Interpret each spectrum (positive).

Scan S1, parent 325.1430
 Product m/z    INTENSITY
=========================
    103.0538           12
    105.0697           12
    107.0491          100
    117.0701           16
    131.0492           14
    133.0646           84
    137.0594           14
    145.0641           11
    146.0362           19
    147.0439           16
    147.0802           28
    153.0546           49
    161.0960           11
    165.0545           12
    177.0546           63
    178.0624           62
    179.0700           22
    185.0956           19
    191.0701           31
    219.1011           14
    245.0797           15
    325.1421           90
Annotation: The ion is C20H21O4+. Confidence 0.99. tR 256 s.
Annotated peaks: 103.0538: C8H7+; 105.0697: C8H9+; 107.0491: C7H7O+; 117.0701: C9H9+; 131.0492: C9H7O+; 133.0646: C9H9O+; 137.0594: C8H9O2+; 145.0641: C10H9O+; 146.0362: C9H6O2+•; 147.0439: C9H7O2+; 147.0802: C10H11O+; 153.0546: C8H9O3+; 161.0960: C11H13O+; 165.0545: C9H9O3+; 177.0546: C10H9O3+; 178.0624: C10H10O3+•; 179.0700: C10H11O3+; 185.0956: C13H13O+; 191.0701: C11H11O3+; 219.1011: C13H15O3+; 325.1421: precursor

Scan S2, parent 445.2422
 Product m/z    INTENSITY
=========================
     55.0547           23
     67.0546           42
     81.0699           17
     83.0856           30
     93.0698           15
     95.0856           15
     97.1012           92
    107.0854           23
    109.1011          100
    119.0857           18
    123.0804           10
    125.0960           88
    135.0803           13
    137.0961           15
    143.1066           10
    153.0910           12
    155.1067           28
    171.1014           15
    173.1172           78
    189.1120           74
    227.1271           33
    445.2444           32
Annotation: Best ion formula, uncertain: C22H37O9+. Confidence 0.88. tR 258 s.
Annotated peaks: 55.0547: C4H7+; 67.0546: C5H7+; 81.0699: C6H9+; 83.0856: C6H11+; 93.0698: C7H9+; 95.0856: C7H11+; 97.1012: C7H13+; 107.0854: C8H11+; 109.1011: C8H13+; 119.0857: C9H11+; 123.0804: C8H11O+; 125.0960: C8H13O+; 135.0803: C9H11O+; 137.0961: C9H13O+; 143.1066: C8H15O2+; 153.0910: C9H13O2+; 155.1067: C9H15O2+; 171.1014: C9H15O3+; 173.1172: C9H17O3+; 189.1120: C9H17O4+; 227.1271: C12H19O4+; 445.2444: precursor

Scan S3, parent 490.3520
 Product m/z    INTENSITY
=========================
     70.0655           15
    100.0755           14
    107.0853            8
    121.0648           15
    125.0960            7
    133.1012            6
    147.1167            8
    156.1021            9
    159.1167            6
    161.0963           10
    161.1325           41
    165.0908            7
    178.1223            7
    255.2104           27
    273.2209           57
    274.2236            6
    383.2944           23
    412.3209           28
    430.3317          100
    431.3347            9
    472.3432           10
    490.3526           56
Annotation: The ion is C29H48NO5+. Class: Steroids and steroid derivatives. Confidence 1.00. tR 259 s.
Annotated peaks: 70.0655: C4H8N+; 100.0755: C5H10NO+; 107.0853: C8H11+; 121.0648: C8H9O+; 125.0960: C8H13O+; 133.1012: C10H13+; 147.1167: C11H15+; 156.1021: C8H14NO2+; 159.1167: C12H15+; 161.0963: C11H13O+; 161.1325: C12H17+; 165.0908: C10H13O2+; 178.1223: C11H16NO+; 255.2104: C19H27+; 273.2209: C19H29O+; 383.2944: C26H39O2+; 412.3209: C27H42NO2+ (C2H6O3 lost); 430.3317: C27H44NO3+ (C2H4O2 lost); 472.3432: C29H46NO4+ (H2O lost); 490.3526: precursor

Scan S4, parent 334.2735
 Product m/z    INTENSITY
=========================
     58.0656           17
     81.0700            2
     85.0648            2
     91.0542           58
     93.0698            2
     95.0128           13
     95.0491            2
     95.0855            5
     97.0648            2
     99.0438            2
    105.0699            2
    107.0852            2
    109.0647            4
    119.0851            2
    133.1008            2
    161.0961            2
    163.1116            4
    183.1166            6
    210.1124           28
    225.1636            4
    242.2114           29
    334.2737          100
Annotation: Ion C21H36NO2+, likely [M]+ of C21H36NO2; structure open. Confidence 0.91. tR 265 s.
Candidates for C21H36NO2 [M]+, with the chance of each: C[N+](C)(CCCCCCCCCCCC(=O)O)Cc1ccccc1 (in silico): 22%; none of these: 78%
Annotated peaks: 58.0656: C3H8N+; 91.0542: C7H7+; 95.0128: C5H3O2+; 95.0855: C7H11+; 109.0647: C7H9O+; 163.1116: C11H15O+; 183.1166: C14H15+; 242.2114: C14H28NO2+ (C7H8 lost); 334.2737: precursor

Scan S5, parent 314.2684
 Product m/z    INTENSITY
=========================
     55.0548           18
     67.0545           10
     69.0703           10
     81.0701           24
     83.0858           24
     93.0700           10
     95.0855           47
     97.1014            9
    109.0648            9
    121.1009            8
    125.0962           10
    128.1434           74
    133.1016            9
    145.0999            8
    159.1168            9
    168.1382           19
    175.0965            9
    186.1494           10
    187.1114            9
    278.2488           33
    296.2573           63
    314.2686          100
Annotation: The ion is C18H36NO3+. Confidence 1.00. tR 270 s.
Annotated peaks: 55.0548: C4H7+; 67.0545: C5H7+; 69.0703: C5H9+; 81.0701: C6H9+; 83.0858: C6H11+; 93.0700: C7H9+; 95.0855: C7H11+; 97.1014: C7H13+; 109.0648: C7H9O+; 121.1009: C9H13+; 125.0962: C8H13O+; 128.1434: C8H18N+; 133.1016: C10H13+; 159.1168: C12H15+; 168.1382: C10H18NO+; 186.1494: C10H20NO2+; 278.2488: C18H32NO+ (2 H2O lost); 296.2573: C18H34NO2+ (H2O lost); 314.2686: precursor

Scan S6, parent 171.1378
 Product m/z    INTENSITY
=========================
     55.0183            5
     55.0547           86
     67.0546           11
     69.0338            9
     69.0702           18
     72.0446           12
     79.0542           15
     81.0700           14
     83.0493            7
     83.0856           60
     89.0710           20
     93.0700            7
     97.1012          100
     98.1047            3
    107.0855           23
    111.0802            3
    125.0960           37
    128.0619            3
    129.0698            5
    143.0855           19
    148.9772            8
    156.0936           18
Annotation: The ion is C10H19O2+. Confidence 1.00. tR 274 s.
Annotated peaks: 55.0183: C3H3O+; 55.0547: C4H7+; 67.0546: C5H7+; 69.0338: C4H5O+; 69.0702: C5H9+; 79.0542: C6H7+ (C4H12O2 lost); 81.0700: C6H9+ (C4H10O2 lost); 83.0493: C5H7O+ (C5H12O lost); 83.0856: C6H11+ (C4H8O2 lost); 93.0700: C7H9+ (C3H10O2 lost); 97.1012: C7H13+ (C3H6O2 lost); 107.0855: C8H11+ (C2H8O2 lost); 125.0960: C8H13O+ (C2H6O lost)

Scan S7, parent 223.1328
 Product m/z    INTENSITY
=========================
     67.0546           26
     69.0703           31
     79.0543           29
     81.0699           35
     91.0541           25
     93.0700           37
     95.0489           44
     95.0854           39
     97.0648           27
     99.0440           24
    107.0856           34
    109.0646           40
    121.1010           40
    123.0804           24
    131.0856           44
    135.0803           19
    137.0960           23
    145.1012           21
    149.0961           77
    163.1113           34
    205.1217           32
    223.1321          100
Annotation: The ion is C13H19O3+. Confidence 1.00. tR 280 s.
Annotated peaks: 67.0546: C5H7+; 69.0703: C5H9+; 79.0543: C6H7+; 81.0699: C6H9+; 91.0541: C7H7+; 93.0700: C7H9+; 95.0489: C6H7O+; 95.0854: C7H11+; 97.0648: C6H9O+; 99.0440: C5H7O2+; 107.0856: C8H11+; 109.0646: C7H9O+; 121.1010: C9H13+; 123.0804: C8H11O+; 131.0856: C10H11+ (C3H8O3 lost); 135.0803: C9H11O+ (C4H8O2 lost); 137.0960: C9H13O+ (C4H6O2 lost); 145.1012: C11H13+ (C2H6O3 lost); 149.0961: C10H13O+ (C3H6O2 lost); 163.1113: C11H15O+ (C2H4O2 lost); 205.1217: C13H17O2+ (H2O lost); 223.1321: precursor

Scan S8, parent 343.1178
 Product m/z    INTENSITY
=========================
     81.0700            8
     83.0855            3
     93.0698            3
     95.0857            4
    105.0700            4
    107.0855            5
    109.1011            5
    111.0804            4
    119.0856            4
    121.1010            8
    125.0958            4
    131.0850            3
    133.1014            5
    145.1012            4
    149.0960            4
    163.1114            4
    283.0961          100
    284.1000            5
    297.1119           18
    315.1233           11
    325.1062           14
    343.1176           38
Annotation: Best ion formula, uncertain: C19H19O6+. Confidence 0.89. tR 280 s.
Annotated peaks: 81.0700: C6H9+; 95.0857: C7H11+; 107.0855: C8H11+; 109.1011: C8H13+; 119.0856: C9H11+; 121.1010: C9H13+; 125.0958: C8H13O+; 133.1014: C10H13+; 145.1012: C11H13+; 149.0960: C10H13O+; 283.0961: C17H15O4+ (C2H4O2 lost); 297.1119: C18H17O4+ (CH2O2 lost); 315.1233: C18H19O5+ (CO lost); 325.1062: C19H17O5+ (H2O lost); 343.1176: precursor

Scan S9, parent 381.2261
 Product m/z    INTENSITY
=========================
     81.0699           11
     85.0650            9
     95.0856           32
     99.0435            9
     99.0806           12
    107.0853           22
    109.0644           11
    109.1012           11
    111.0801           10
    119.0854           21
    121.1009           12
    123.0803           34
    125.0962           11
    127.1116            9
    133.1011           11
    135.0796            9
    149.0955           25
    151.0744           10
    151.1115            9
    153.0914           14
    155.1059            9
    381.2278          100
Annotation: Best ion formula, uncertain: C21H33O6+. Confidence 0.64. tR 281 s.
Annotated peaks: 81.0699: C6H9+; 85.0650: C5H9O+; 95.0856: C7H11+; 99.0435: C5H7O2+; 99.0806: C6H11O+; 107.0853: C8H11+; 109.0644: C7H9O+; 109.1012: C8H13+; 111.0801: C7H11O+; 119.0854: C9H11+; 121.1009: C9H13+; 123.0803: C8H11O+; 125.0962: C8H13O+; 127.1116: C8H15O+; 133.1011: C10H13+; 135.0796: C9H11O+; 149.0955: C10H13O+; 151.0744: C9H11O2+; 151.1115: C10H15O+; 153.0914: C9H13O2+; 155.1059: C9H15O2+; 381.2278: precursor

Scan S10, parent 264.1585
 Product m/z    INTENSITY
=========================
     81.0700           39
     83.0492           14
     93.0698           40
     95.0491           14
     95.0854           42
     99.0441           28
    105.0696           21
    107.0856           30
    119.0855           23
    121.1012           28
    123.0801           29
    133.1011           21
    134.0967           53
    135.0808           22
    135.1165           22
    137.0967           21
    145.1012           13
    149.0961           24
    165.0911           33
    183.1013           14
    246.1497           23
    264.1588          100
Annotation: The ion is C15H22NO3+. Confidence 0.99. tR 281 s.
Annotated peaks: 81.0700: C6H9+; 83.0492: C5H7O+; 93.0698: C7H9+; 95.0491: C6H7O+; 95.0854: C7H11+; 99.0441: C5H7O2+; 105.0696: C8H9+; 107.0856: C8H11+; 119.0855: C9H11+; 121.1012: C9H13+; 123.0801: C8H11O+; 133.1011: C10H13+; 134.0967: C9H12N+; 135.0808: C9H11O+; 135.1165: C10H15+; 137.0967: C9H13O+; 145.1012: C11H13+; 149.0961: C10H13O+; 165.0911: C10H13O2+ (C5H9NO lost); 183.1013: C10H15O3+ (C5H7N lost); 246.1497: C15H20NO2+ (H2O lost); 264.1588: precursor

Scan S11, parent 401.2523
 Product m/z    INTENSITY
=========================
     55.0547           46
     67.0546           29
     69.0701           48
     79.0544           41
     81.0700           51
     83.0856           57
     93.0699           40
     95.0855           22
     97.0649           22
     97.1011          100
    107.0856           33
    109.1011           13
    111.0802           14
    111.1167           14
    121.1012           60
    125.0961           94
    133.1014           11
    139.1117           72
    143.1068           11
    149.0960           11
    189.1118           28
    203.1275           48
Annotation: Ion C21H37O7+, likely [M+H]+ of C21H36O7; structure open. Confidence 0.78. tR 282 s.
Candidates for C21H36O7 [M+H]+, with the chance of each: Bonactin, CCC(O)CC1CCC(C(C)C(=O)OC(C)CC2CCC(C(C)C(=O)O)O2)O1: 10%; none of these: 90%
Annotated peaks: 55.0547: C4H7+; 67.0546: C5H7+; 69.0701: C5H9+; 79.0544: C6H7+; 81.0700: C6H9+; 83.0856: C6H11+; 93.0699: C7H9+; 95.0855: C7H11+; 97.0649: C6H9O+; 97.1011: C7H13+; 107.0856: C8H11+; 109.1011: C8H13+; 111.0802: C7H11O+; 111.1167: C8H15+; 121.1012: C9H13+; 125.0961: C8H13O+; 133.1014: C10H13+; 139.1117: C9H15O+; 143.1068: C8H15O2+; 149.0960: C10H13O+; 189.1118: C9H17O4+; 203.1275: C10H19O4+

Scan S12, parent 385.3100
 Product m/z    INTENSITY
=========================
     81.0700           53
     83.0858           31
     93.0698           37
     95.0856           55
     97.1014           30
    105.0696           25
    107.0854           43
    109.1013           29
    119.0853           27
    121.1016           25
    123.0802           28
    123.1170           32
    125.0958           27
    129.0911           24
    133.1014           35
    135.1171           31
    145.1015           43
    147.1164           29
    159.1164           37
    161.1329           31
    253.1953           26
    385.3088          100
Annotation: The ion is C26H41O2+. Class: Steroids and steroid derivatives. Confidence 1.00. tR 288 s.
Annotated peaks: 81.0700: C6H9+; 83.0858: C6H11+; 93.0698: C7H9+; 95.0856: C7H11+; 97.1014: C7H13+; 105.0696: C8H9+; 107.0854: C8H11+; 109.1013: C8H13+; 119.0853: C9H11+; 121.1016: C9H13+; 123.0802: C8H11O+; 123.1170: C9H15+; 125.0958: C8H13O+; 129.0911: C7H13O2+; 133.1014: C10H13+; 135.1171: C10H15+; 145.1015: C11H13+; 147.1164: C11H15+; 159.1164: C12H15+; 161.1329: C12H17+; 253.1953: C19H25+; 385.3088: precursor

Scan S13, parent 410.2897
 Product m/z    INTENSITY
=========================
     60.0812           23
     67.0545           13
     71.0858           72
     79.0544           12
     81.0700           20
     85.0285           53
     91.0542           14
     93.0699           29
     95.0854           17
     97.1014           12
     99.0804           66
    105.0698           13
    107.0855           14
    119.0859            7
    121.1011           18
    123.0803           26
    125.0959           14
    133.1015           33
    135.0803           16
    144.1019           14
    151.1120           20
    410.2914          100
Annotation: Level 3: CAR 16:3;O | C23H39NO5 | [M+H]+. tR 290 s.
Annotated peaks: 60.0812: C3H10N+; 67.0545: C5H7+; 71.0858: C5H11+; 79.0544: C6H7+; 81.0700: C6H9+; 85.0285: C4H5O2+; 91.0542: C7H7+; 93.0699: C7H9+; 95.0854: C7H11+; 97.1014: C7H13+; 99.0804: C6H11O+; 105.0698: C8H9+; 107.0855: C8H11+; 119.0859: C9H11+; 121.1011: C9H13+; 123.0803: C8H11O+; 125.0959: C8H13O+; 133.1015: C10H13+; 135.0803: C9H11O+; 144.1019: C7H14NO2+; 151.1120: C10H15O+; 410.2914: precursor

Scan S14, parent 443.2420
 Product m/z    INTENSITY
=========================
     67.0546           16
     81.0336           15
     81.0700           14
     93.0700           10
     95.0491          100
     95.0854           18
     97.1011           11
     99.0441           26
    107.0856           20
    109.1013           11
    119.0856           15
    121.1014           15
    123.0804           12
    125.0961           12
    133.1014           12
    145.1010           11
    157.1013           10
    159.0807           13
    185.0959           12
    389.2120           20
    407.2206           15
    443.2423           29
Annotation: The ion is C26H35O6+. Confidence 1.00. tR 292 s.
Annotated peaks: 67.0546: C5H7+; 81.0336: C5H5O+; 81.0700: C6H9+; 93.0700: C7H9+; 95.0491: C6H7O+; 95.0854: C7H11+; 97.1011: C7H13+; 99.0441: C5H7O2+; 107.0856: C8H11+; 109.1013: C8H13+; 119.0856: C9H11+; 121.1014: C9H13+; 123.0804: C8H11O+; 125.0961: C8H13O+; 133.1014: C10H13+; 145.1010: C11H13+; 157.1013: C12H13+; 159.0807: C11H11O+; 185.0959: C13H13O+; 389.2120: C26H29O3+ (3 H2O lost); 407.2206: C26H31O4+ (2 H2O lost); 443.2423: precursor

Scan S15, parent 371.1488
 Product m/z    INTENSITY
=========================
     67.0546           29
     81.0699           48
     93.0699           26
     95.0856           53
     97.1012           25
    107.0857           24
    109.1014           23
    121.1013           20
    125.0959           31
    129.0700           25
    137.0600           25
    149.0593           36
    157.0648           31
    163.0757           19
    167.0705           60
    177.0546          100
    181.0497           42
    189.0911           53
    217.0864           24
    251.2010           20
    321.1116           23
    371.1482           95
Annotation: The ion is C21H23O6+. Confidence 1.00. tR 298 s.
Annotated peaks: 67.0546: C5H7+; 81.0699: C6H9+; 93.0699: C7H9+; 95.0856: C7H11+; 97.1012: C7H13+; 107.0857: C8H11+; 109.1014: C8H13+; 121.1013: C9H13+; 125.0959: C8H13O+; 129.0700: C10H9+; 137.0600: C8H9O2+; 149.0593: C9H9O2+; 157.0648: C11H9O+; 163.0757: C10H11O2+; 167.0705: C9H11O3+; 177.0546: C10H9O3+; 181.0497: C9H9O4+; 189.0911: C12H13O2+; 217.0864: C13H13O3+; 321.1116: C20H17O4+ (CH6O2 lost); 371.1482: precursor

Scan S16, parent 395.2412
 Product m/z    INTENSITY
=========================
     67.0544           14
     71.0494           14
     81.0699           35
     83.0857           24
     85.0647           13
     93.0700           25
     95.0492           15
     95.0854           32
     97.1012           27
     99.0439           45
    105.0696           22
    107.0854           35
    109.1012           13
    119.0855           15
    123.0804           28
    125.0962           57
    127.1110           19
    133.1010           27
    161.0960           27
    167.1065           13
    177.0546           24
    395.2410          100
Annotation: Best ion formula, uncertain: C22H35O6+. Another ion of the same compound would help confirm this. Confidence 0.90. tR 299 s.
Annotated peaks: 67.0544: C5H7+; 71.0494: C4H7O+; 81.0699: C6H9+; 83.0857: C6H11+; 85.0647: C5H9O+; 93.0700: C7H9+; 95.0492: C6H7O+; 95.0854: C7H11+; 97.1012: C7H13+; 99.0439: C5H7O2+; 105.0696: C8H9+; 107.0854: C8H11+; 109.1012: C8H13+; 119.0855: C9H11+; 123.0804: C8H11O+; 125.0962: C8H13O+; 127.1110: C8H15O+; 133.1010: C10H13+; 161.0960: C11H13O+; 167.1065: C10H15O2+; 177.0546: C10H9O3+; 395.2410: precursor

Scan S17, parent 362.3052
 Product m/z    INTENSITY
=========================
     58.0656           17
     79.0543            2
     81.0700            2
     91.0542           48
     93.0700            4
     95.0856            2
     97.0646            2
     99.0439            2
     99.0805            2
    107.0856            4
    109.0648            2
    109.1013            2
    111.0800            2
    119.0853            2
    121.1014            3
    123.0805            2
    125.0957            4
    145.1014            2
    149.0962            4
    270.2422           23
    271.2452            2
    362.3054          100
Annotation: The ion is C23H40NO2+. Confidence 1.00. tR 299 s.
Annotated peaks: 58.0656: C3H8N+; 81.0700: C6H9+; 91.0542: C7H7+; 93.0700: C7H9+; 95.0856: C7H11+; 107.0856: C8H11+; 109.0648: C7H9O+; 109.1013: C8H13+; 111.0800: C7H11O+; 121.1014: C9H13+; 123.0805: C8H11O+; 125.0957: C8H13O+; 145.1014: C11H13+; 149.0962: C10H13O+; 270.2422: C16H32NO2+ (C7H8 lost); 362.3054: precursor

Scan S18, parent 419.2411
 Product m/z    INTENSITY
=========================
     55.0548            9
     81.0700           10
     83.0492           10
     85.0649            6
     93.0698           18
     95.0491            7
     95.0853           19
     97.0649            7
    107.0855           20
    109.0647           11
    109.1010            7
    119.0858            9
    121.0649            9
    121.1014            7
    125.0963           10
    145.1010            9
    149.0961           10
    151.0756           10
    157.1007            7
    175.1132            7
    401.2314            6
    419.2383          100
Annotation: Ion C22H36NaO6+; neutral C22H36O6, RDBE 5; structure open. tR 300 s.
Annotated peaks: 55.0548: C4H7+; 81.0700: C6H9+; 83.0492: C5H7O+; 85.0649: C5H9O+; 93.0698: C7H9+; 95.0491: C6H7O+; 95.0853: C7H11+; 97.0649: C6H9O+; 107.0855: C8H11+; 109.0647: C7H9O+; 109.1010: C8H13+; 119.0858: C9H11+; 121.0649: C8H9O+; 121.1014: C9H13+; 125.0963: C8H13O+; 145.1010: C11H13+; 149.0961: C10H13O+; 151.0756: C9H11O2+; 157.1007: C12H13+; 419.2383: precursor

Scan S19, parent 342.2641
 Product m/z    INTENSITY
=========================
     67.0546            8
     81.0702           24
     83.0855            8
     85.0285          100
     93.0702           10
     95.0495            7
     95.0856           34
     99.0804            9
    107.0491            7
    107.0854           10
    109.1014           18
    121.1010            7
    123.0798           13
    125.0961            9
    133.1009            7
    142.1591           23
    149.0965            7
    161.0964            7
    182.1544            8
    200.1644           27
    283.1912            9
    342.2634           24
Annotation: Lipid: CAR 12:1 (C19H35NO4, [M+H]+). The chain is known only by its carbons and double bonds. tR 300 s.
Annotated peaks: 67.0546: C5H7+; 81.0702: C6H9+; 83.0855: C6H11+; 85.0285: C4H5O2+; 93.0702: C7H9+; 95.0495: C6H7O+; 95.0856: C7H11+; 99.0804: C6H11O+; 107.0491: C7H7O+; 107.0854: C8H11+; 109.1014: C8H13+; 121.1010: C9H13+; 123.0798: C8H11O+; 125.0961: C8H13O+; 133.1009: C10H13+; 142.1591: C9H20N+; 149.0965: C10H13O+; 161.0964: C11H13O+; 182.1544: C11H20NO+; 200.1644: C11H22NO2+; 283.1912: C16H27O4+ (C3H9N lost); 342.2634: precursor

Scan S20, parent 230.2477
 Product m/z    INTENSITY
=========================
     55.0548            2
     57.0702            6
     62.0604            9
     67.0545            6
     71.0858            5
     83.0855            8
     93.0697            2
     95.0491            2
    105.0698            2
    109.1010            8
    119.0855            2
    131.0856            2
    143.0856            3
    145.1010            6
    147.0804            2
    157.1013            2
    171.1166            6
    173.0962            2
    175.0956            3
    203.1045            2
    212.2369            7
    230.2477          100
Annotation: Ion C14H32NO+, likely [M+H]+ of C14H31NO; structure open. Confidence 0.78. tR 301 s.
Annotated peaks: 55.0548: C4H7+; 57.0702: C4H9+; 62.0604: C2H8NO+; 67.0545: C5H7+; 71.0858: C5H11+; 83.0855: C6H11+; 109.1010: C8H13+; 212.2369: C14H30N+ (H2O lost); 230.2477: precursor

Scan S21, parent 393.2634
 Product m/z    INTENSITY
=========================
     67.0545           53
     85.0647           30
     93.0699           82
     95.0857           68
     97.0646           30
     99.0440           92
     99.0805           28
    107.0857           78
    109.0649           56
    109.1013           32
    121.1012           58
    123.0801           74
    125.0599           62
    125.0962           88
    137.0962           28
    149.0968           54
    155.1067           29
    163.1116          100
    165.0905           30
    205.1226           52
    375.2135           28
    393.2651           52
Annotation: The ion is C23H37O5+. Confidence 0.98. tR 303 s.
Annotated peaks: 67.0545: C5H7+; 85.0647: C5H9O+; 93.0699: C7H9+; 95.0857: C7H11+; 97.0646: C6H9O+; 99.0440: C5H7O2+; 99.0805: C6H11O+; 107.0857: C8H11+; 109.0649: C7H9O+; 109.1013: C8H13+; 121.1012: C9H13+; 123.0801: C8H11O+; 125.0599: C7H9O2+; 125.0962: C8H13O+; 137.0962: C9H13O+; 149.0968: C10H13O+; 155.1067: C9H15O2+; 163.1116: C11H15O+; 165.0905: C10H13O2+; 205.1226: C13H17O2+; 393.2651: precursor

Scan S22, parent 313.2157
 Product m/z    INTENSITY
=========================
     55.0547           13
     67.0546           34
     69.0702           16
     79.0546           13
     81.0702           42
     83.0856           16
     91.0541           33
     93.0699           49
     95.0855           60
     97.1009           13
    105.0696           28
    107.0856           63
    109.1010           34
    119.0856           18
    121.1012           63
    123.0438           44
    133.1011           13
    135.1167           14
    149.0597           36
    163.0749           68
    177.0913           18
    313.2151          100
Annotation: The ion is C21H29O2+. Confidence 0.99. tR 310 s.
Annotated peaks: 55.0547: C4H7+; 67.0546: C5H7+; 69.0702: C5H9+; 79.0546: C6H7+; 81.0702: C6H9+; 83.0856: C6H11+; 91.0541: C7H7+; 93.0699: C7H9+; 95.0855: C7H11+; 97.1009: C7H13+; 105.0696: C8H9+; 107.0856: C8H11+; 109.1010: C8H13+; 119.0856: C9H11+; 121.1012: C9H13+; 123.0438: C7H7O2+; 133.1011: C10H13+; 135.1167: C10H15+; 149.0597: C9H9O2+; 163.0749: C10H11O2+; 177.0913: C11H13O2+; 313.2151: precursor

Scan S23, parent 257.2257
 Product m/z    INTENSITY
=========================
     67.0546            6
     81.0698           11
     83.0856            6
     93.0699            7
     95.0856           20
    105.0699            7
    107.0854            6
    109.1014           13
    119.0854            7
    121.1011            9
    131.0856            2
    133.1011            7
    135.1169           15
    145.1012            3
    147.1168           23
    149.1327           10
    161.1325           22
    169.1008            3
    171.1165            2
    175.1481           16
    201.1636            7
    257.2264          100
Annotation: The ion is C19H29+. Class: Steroids and steroid derivatives. Confidence 1.00. tR 312 s.
Candidates, with the chance of each: Androstane-3,17-diol, CC12CCC3C(CCC4CC(O)CCC43C)C1CCC2O as [M+H-2H2O]+: 12%; CC12CCCC1C1CC=C3CC(O)CCC3(C)C1CC2 as [M+H-H2O]+: 9%; CC12CCCC=C1CCC1C2CCC2(C)C(O)CCC12 as [M+H-H2O]+: 9%; none of these: 70%
Annotated peaks: 67.0546: C5H7+; 81.0698: C6H9+; 83.0856: C6H11+; 93.0699: C7H9+; 95.0856: C7H11+; 105.0699: C8H9+; 107.0854: C8H11+; 109.1014: C8H13+; 119.0854: C9H11+; 121.1011: C9H13+; 131.0856: C10H11+; 133.1011: C10H13+; 135.1169: C10H15+; 145.1012: C11H13+; 147.1168: C11H15+; 149.1327: C11H17+; 161.1325: C12H17+ (C7H12 lost); 171.1165: C13H15+ (C6H14 lost); 175.1481: C13H19+ (C6H10 lost); 201.1636: C15H21+ (C4H8 lost); 257.2264: precursor

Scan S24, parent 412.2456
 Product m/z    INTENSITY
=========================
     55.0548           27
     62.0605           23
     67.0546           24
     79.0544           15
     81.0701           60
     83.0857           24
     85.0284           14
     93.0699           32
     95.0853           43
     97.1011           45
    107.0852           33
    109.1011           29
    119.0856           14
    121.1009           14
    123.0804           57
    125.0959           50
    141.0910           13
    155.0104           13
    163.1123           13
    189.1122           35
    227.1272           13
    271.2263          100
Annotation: Level 3: LPE 13:0 | C18H38NO7P | [M+H]+. tR 314 s.
Annotated peaks: 55.0548: C4H7+; 62.0605: C2H8NO+; 67.0546: C5H7+; 79.0544: C6H7+; 81.0701: C6H9+; 83.0857: C6H11+; 85.0284: C4H5O2+; 93.0699: C7H9+; 95.0853: C7H11+; 97.1011: C7H13+; 107.0852: C8H11+; 109.1011: C8H13+; 119.0856: C9H11+; 121.1009: C9H13+; 123.0804: C8H11O+; 125.0959: C8H13O+; 141.0910: C8H13O2+; 155.0104: C3H8O5P+; 163.1123: C11H15O+; 189.1122: C9H17O4+; 271.2263: C16H31O3+

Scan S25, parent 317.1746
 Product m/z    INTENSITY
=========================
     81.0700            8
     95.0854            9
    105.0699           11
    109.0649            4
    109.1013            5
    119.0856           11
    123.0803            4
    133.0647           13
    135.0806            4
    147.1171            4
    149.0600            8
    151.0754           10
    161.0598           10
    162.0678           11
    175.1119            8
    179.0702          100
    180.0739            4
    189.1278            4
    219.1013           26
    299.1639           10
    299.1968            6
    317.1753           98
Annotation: The ion is C19H25O4+. Confidence 0.99. tR 317 s.
Annotated peaks: 81.0700: C6H9+; 95.0854: C7H11+; 105.0699: C8H9+; 109.0649: C7H9O+; 109.1013: C8H13+; 119.0856: C9H11+; 133.0647: C9H9O+; 135.0806: C9H11O+; 147.1171: C11H15+; 149.0600: C9H9O2+; 151.0754: C9H11O2+; 161.0598: C10H9O2+; 162.0678: C10H10O2+•; 175.1119: C12H15O+; 179.0702: C10H11O3+; 189.1278: C13H17O+; 219.1013: C13H15O3+ (C6H10O lost); 299.1639: C19H23O3+ (H2O lost); 317.1753: precursor

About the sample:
Species: Homo sapiens
MS platform: Q Exactive
Time: visit 1
Method: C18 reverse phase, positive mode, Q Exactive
Extract: ethanol-water (9:1)
Treatment: baseline (normal sleep)
Material: stool
Project: ONR Primary - Stool
